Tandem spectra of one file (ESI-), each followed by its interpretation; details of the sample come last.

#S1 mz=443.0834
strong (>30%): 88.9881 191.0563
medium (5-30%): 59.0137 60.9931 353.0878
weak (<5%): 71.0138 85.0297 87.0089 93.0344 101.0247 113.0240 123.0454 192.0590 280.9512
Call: Ion formula probably C18H19O13-. Confidence 0.63. Energy setting: 27.5.
Peak formulas, by exact mass: 59.0137 C2H3O2-; 60.9931 CHO3-; 71.0138 C3H3O2-; 85.0297 C4H5O2-; 88.9881 C2HO4-; 191.0563 C7H11O6-; 353.0878 C16H17O9- loss of C2H2O4

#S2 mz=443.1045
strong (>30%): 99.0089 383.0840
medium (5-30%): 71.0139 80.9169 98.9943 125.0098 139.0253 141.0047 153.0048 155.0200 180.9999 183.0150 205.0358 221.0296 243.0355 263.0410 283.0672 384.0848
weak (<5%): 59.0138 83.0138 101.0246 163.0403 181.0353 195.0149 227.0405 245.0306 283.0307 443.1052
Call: Ion formula probably C15H23O15-. Confidence 0.51. Energy setting: 27.5.
Peak formulas, by exact mass: 71.0139 C3H3O2-; 83.0138 C4H3O2-; 99.0089 C4H3O3-; 125.0098 C2H5O6-; 139.0253 C3H7O6-; 141.0047 C2H5O7-; 153.0048 C3H5O7-; 155.0200 C3H7O7-; 180.9999 C4H5O8-; 183.0150 C4H7O8-; 205.0358 C7H9O7-; 243.0355 C6H11O10-; 245.0306 C9H9O8-; 263.0410 C9H11O9-; 283.0672 C9H15O10-; 383.0840 C13H19O13- loss of C2H4O2; 443.1052 precursor

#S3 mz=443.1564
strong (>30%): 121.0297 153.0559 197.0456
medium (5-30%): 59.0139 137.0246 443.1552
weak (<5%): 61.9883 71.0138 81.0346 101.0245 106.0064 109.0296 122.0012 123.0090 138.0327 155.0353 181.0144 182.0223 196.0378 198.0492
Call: C20H27O11-; most likely C20H28O11 as [M-H]-. No structure assigned. Confidence 0.71. Energy setting: 27.5.
Peak formulas, by exact mass: 59.0139 C2H3O2-; 121.0297 C7H5O2-; 137.0246 C7H5O3-; 153.0559 C8H9O3-; 155.0353 C7H7O4-; 181.0144 C8H5O5-; 197.0456 C9H9O5-; 443.1552 precursor

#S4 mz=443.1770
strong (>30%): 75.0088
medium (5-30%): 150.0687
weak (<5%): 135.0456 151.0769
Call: Precursor ion composition C17H31O13-; no structure assigned. Energy setting: 27.5.
Peak formulas, by exact mass: 75.0088 C2H3O3-; 151.0769 C9H11O2-

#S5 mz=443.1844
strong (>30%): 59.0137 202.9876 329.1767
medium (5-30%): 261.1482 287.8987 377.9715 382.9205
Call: Unknown. Energy setting: 27.5.

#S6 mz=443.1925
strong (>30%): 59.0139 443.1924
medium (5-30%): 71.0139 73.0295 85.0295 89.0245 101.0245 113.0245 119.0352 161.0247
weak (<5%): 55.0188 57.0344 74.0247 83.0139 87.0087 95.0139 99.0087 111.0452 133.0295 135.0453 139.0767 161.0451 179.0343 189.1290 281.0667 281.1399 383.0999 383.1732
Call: C21H31O10-; most likely C21H32O10 as [M-H]-. No structure assigned. Confidence 0.97. Energy setting: 27.5.
Ranked candidates for C21H32O10 [M-H]-: dihydrophaseic acid 4-O-glucoside, CC(C=CC1(O)C2(C)COC1(C)CC(OC1OC(CO)C(O)C(O)C1O)C2)=CC(=O)O (16%); other (84%)
Peak formulas, by exact mass: 57.0344 C3H5O-; 59.0139 C2H3O2-; 71.0139 C3H3O2-; 73.0295 C3H5O2-; 83.0139 C4H3O2-; 85.0295 C4H5O2-; 89.0245 C3H5O3-; 101.0245 C4H5O3-; 113.0245 C5H5O3-; 119.0352 C4H7O4-; 133.0295 C8H5O2-; 161.0247 C9H5O3-; 161.0451 C6H9O5-; 281.1399 C15H21O5-; 443.1924 precursor

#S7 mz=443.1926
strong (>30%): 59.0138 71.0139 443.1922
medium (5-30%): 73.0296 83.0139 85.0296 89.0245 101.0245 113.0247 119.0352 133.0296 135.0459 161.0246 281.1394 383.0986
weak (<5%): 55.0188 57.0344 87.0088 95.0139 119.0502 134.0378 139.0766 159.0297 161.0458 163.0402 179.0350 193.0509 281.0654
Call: C21H31O10-; most likely C21H32O10 as [M-H]-. No structure assigned. Likely class: Prenol lipids. Confidence 0.95. Energy setting: 27.5.
Ranked candidates for C21H32O10 [M-H]-: dihydrophaseic acid 4-O-glucoside, CC(C=CC1(O)C2(C)COC1(C)CC(OC1OC(CO)C(O)C(O)C1O)C2)=CC(=O)O (15%); other (85%)
Peak formulas, by exact mass: 55.0188 C3H3O-; 57.0344 C3H5O-; 59.0138 C2H3O2-; 71.0139 C3H3O2-; 73.0296 C3H5O2-; 83.0139 C4H3O2-; 85.0296 C4H5O2-; 87.0088 C3H3O3-; 89.0245 C3H5O3-; 95.0139 C5H3O2-; 101.0245 C4H5O3-; 113.0247 C5H5O3-; 119.0352 C4H7O4-; 119.0502 C8H7O-; 133.0296 C8H5O2-; 135.0459 C8H7O2-; 139.0766 C8H11O2-; 161.0246 C9H5O3-; 161.0458 C6H9O5-; 163.0402 C9H7O3-; 179.0350 C9H7O4-; 193.0509 C10H9O4-; 281.1394 C15H21O5-; 443.1922 precursor

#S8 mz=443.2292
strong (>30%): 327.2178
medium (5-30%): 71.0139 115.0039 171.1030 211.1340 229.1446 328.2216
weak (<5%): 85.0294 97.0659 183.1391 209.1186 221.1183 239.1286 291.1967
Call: C22H35O9-; most likely C22H36O9 as [M-H]-. No structure assigned. Confidence 0.85. Energy setting: 27.5.
Peak formulas, by exact mass: 71.0139 C3H3O2-; 97.0659 C6H9O-; 115.0039 C4H3O4-; 171.1030 C9H15O3-; 211.1340 C12H19O3-; 229.1446 C12H21O4-; 327.2178 C18H31O5-

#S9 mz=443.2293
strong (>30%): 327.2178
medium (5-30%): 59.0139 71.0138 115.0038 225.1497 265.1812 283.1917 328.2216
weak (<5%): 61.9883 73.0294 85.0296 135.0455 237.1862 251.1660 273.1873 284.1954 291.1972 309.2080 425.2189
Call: Ion C22H35O9-; neutral C22H36O9, RDBE 5; structure open. Energy setting: 27.5.
Peak formulas, by exact mass: 59.0139 C2H3O2-; 71.0138 C3H3O2-; 115.0038 C4H3O4-; 225.1497 C13H21O3-; 265.1812 C16H25O3-; 283.1917 C16H27O4-; 327.2178 C18H31O5-

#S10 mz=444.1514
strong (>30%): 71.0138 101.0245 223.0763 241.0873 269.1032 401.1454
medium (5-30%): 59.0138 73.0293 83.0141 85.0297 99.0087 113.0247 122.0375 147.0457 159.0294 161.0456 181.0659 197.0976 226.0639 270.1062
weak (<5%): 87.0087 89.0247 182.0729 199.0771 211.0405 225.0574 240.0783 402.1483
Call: C19H26NO11-; most likely C19H27NO11 as [M-H]-. No structure assigned. Confidence 0.80. Energy setting: 27.5.
Peak formulas, by exact mass: 59.0138 C2H3O2-; 71.0138 C3H3O2-; 73.0293 C3H5O2-; 83.0141 C4H3O2-; 85.0297 C4H5O2-; 87.0087 C3H3O3-; 99.0087 C4H3O3-; 101.0245 C4H5O3-; 113.0247 C5H5O3-; 147.0457 C9H7O2-; 159.0294 C6H7O5-; 161.0456 C6H9O5-; 181.0659 C13H9O-; 197.0976 C14H13O-; 211.0405 C13H7O3-; 223.0763 C15H11O2-; 226.0639 C14H10O3-•; 241.0873 C15H13O3-; 269.1032 C13H17O6-; 401.1454 C18H25O10- loss of HNCO

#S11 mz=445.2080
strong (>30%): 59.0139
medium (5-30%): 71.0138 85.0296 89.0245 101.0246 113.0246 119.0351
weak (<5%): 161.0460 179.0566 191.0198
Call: C21H33O10-; most likely C21H34O10 as [M-H]-. No structure assigned. Confidence 0.73. Energy setting: 27.5.
Ranked candidates: CC(C=CC1(O)C(C)(C)CC(OC2OC(CO)C(O)C(O)C2O)CC1(C)O)=CC(=O)O as [M-H]- (5%); CC(=O)C=CC=C1C(C)(C)CC(OC2OC(CO)C(O)C(O)C2O)CC1(C)O as [M+HCOO]- (4%); CC(=CCC(COC1OC(CO)C(O)C(O)C1O)C(C)C(=O)O)CC1CC(C)C(=O)O1 as [M-H]- (3%); other (88%)
Peak formulas, by exact mass: 59.0139 C2H3O2-; 71.0138 C3H3O2-; 85.0296 C4H5O2-; 89.0245 C3H5O3-; 101.0246 C4H5O3-; 113.0246 C5H5O3-; 119.0351 C4H7O4-

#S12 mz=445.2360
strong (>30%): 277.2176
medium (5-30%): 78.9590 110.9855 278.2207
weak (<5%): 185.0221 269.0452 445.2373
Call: C22H38O7P-; most likely C22H39O7P as [M-H]-. No structure assigned. Confidence 0.98. Energy setting: 27.5.
Ranked candidates for C22H39O7P [M-H]-: CCC=CCC=CCC=CCCCCCCCC(=O)OCC(O)COP(=O)(O)OC (in silico) (13%); CCC=CCC=CCC=CCCCCCCCC(=O)OC(CO)COP(=O)(O)OC (in silico) (4%); other (83%)
Peak formulas, by exact mass: 78.9590 O3P-; 110.9855 CH4O4P-; 185.0221 C4H10O6P-; 277.2176 C18H29O2-; 445.2373 precursor

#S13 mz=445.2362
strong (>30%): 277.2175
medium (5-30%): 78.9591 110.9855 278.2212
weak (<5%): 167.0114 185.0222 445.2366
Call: C22H38O7P-; most likely C22H39O7P as [M-H]-. No structure assigned. Confidence 0.98. Energy setting: 27.5.
Ranked candidates for C22H39O7P [M-H]-: CCC=CCC=CCC=CCCCCCCCC(=O)OCC(O)COP(=O)(O)OC (in silico) (13%); CCC=CCC=CCC=CCCCCCCCC(=O)OC(CO)COP(=O)(O)OC (in silico) (4%); other (83%)
Peak formulas, by exact mass: 78.9591 O3P-; 110.9855 CH4O4P-; 185.0222 C4H10O6P-; 277.2175 C18H29O2-; 445.2366 precursor

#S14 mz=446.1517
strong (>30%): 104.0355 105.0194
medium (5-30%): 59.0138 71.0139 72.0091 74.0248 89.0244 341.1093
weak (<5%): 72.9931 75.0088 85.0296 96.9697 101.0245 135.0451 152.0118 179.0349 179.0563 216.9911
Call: Ion formula probably C15H28NO14-. Confidence 0.66. Energy setting: 27.5.
Peak formulas, by exact mass: 59.0138 C2H3O2-; 71.0139 C3H3O2-; 72.0091 C2H2NO2-; 74.0248 C2H4NO2-; 75.0088 C2H3O3-; 89.0244 C3H5O3-; 101.0245 C4H5O3-; 104.0355 C3H6NO3-; 105.0194 C3H5O4-; 135.0451 C8H7O2-; 341.1093 C12H21O11-

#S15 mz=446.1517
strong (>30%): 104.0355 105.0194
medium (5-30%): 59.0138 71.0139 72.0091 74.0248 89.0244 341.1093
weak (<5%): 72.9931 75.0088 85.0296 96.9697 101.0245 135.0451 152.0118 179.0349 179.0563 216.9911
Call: Ion formula probably C15H28NO14-. Confidence 0.66. Energy setting: 27.5.
Peak formulas, by exact mass: 59.0138 C2H3O2-; 71.0139 C3H3O2-; 72.0091 C2H2NO2-; 74.0248 C2H4NO2-; 75.0088 C2H3O3-; 89.0244 C3H5O3-; 101.0245 C4H5O3-; 104.0355 C3H6NO3-; 105.0194 C3H5O4-; 135.0451 C8H7O2-; 341.1093 C12H21O11-

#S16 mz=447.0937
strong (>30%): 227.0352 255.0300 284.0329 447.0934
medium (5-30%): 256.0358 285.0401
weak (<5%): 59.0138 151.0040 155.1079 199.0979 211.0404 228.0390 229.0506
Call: [M-H]- of Kaempferol-3-O-glucoside (C21H20O11); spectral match. O=c1c(OC2OC(CO)C(O)C(O)C2O)c(-c2ccc(O)cc2)oc2cc(O)cc(O)c12 No standard was run, so an isomer is possible. Energy setting: 27.5.
Peak formulas, by exact mass: 211.0404 C13H7O3-; 227.0352 C13H7O4-; 229.0506 C13H9O4-; 284.0329 C15H8O6-•; 285.0401 C15H9O6-; 447.0934 precursor

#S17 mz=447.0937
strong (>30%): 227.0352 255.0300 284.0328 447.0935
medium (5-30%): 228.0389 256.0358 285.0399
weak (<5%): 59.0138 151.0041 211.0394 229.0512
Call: Neutral formula C21H20O11 ([M-H]-); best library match Kaempferol-3-O-glucoside, SMILES O=c1c(OC2OC(CO)C(O)C(O)C2O)c(-c2ccc(O)cc2)oc2cc(O)cc(O)c12. Stereochemistry is not determined. Energy setting: 27.5.
Peak formulas, by exact mass: 211.0394 C13H7O3-; 227.0352 C13H7O4-; 229.0512 C13H9O4-; 284.0328 C15H8O6-•; 285.0399 C15H9O6-; 447.0935 precursor

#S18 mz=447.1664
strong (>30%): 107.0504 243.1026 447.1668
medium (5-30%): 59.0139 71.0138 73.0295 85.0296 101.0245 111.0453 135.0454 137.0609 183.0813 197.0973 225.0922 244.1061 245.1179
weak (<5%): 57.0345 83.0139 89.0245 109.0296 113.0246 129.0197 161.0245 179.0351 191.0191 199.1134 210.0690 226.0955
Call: C23H27O9-; most likely C23H28O9 as [M-H]-. No structure assigned. Confidence 0.92. Energy setting: 27.5.
Peak formulas, by exact mass: 59.0139 C2H3O2-; 71.0138 C3H3O2-; 73.0295 C3H5O2-; 85.0296 C4H5O2-; 101.0245 C4H5O3-; 107.0504 C7H7O-; 109.0296 C6H5O2-; 111.0453 C6H7O2-; 135.0454 C8H7O2-; 137.0609 C8H9O2-; 161.0245 C9H5O3-; 183.0813 C13H11O-; 197.0973 C14H13O-; 199.1134 C14H15O-; 225.0922 C15H13O2-; 243.1026 C15H15O3-; 245.1179 C15H17O3-; 447.1668 precursor

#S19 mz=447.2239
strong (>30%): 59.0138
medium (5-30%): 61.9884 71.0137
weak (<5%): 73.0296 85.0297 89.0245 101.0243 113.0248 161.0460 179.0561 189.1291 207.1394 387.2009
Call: The ion is C21H35O10-. Confidence 1.00. Energy setting: 27.5.
Peak formulas, by exact mass: 59.0138 C2H3O2-; 71.0137 C3H3O2-; 89.0245 C3H5O3-; 101.0243 C4H5O3-

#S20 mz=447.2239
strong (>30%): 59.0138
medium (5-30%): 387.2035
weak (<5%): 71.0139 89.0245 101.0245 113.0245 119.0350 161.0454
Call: The ion is C21H35O10-. Confidence 1.00. Energy setting: 27.5.
Peak formulas, by exact mass: 59.0138 C2H3O2-; 71.0139 C3H3O2-; 89.0245 C3H5O3-; 387.2035 C19H31O8- loss of C2H4O2

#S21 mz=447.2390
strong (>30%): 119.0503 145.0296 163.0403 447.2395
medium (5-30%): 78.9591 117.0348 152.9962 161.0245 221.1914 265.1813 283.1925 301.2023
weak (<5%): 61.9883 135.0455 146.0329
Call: The ion is C25H35O7-. Confidence 1.00. Energy setting: 27.5.
Peak formulas, by exact mass: 117.0348 C8H5O-; 119.0503 C8H7O-; 145.0296 C9H5O2-; 161.0245 C9H5O3-; 163.0403 C9H7O3-; 221.1914 C15H25O-; 265.1813 C16H25O3-; 283.1925 C16H27O4-; 301.2023 C16H29O5-; 447.2395 precursor

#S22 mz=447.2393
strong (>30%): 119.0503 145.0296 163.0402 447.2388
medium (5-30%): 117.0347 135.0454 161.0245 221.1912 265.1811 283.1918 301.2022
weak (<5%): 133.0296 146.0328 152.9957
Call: The ion is C25H35O7-. Confidence 1.00. Energy setting: 27.5.
Peak formulas, by exact mass: 117.0347 C8H5O-; 119.0503 C8H7O-; 133.0296 C8H5O2-; 135.0454 C8H7O2-; 145.0296 C9H5O2-; 161.0245 C9H5O3-; 163.0402 C9H7O3-; 221.1912 C15H25O-; 265.1811 C16H25O3-; 283.1918 C16H27O4-; 301.2022 C16H29O5-; 447.2388 precursor

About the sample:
Study organism: Leonurus japonicus
MS platform: Q Exactive
Dataset: Reference metabolome of Leonurus japonicus, several tissues, redundant spectra removed
